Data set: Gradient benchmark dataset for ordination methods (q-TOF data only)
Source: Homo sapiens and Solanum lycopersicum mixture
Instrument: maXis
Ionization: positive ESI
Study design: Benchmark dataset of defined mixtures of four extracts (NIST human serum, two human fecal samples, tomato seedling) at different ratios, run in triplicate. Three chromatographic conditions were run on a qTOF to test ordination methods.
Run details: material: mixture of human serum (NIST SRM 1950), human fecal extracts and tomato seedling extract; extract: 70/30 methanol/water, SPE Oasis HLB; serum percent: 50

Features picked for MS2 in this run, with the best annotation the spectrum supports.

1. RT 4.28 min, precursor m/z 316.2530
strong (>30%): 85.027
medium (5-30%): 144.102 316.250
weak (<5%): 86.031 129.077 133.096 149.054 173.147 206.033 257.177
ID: Fragment formulas: 257.177 C14H25O4+, 144.102 C7H14NO2+, 85.027 C4H5O2+. Composition C17H34NO4+; not identified further. (p = 1.00)

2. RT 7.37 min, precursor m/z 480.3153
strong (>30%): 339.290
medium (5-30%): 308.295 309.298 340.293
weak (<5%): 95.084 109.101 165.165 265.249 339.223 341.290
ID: Ion C23H47NO7P+, likely [M+H]+ of C23H46NO7P; structure open. (p = 0.94)

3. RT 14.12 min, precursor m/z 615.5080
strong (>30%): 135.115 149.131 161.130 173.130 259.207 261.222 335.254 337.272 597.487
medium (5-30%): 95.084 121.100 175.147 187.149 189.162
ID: Peaks explained: 597.487 C39H65O4+, 337.272 C21H37O3+, 261.222 C18H29O+, 259.207 C18H27O+, 173.130 C13H17+, 135.115 C10H15+. Ion C39H67O5+, likely [M+H]+ of C39H66O5; structure open. (p = 0.93)

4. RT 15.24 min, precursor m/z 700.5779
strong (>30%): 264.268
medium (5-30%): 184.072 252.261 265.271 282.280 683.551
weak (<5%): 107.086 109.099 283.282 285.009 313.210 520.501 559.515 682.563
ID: Assigned ions: 683.551 C40H75O8+, 282.280 C18H36NO+, 264.268 C18H34N+. Ion C40H78NO8+, likely [M+H]+ of C40H77NO8; structure open. (p = 0.95)
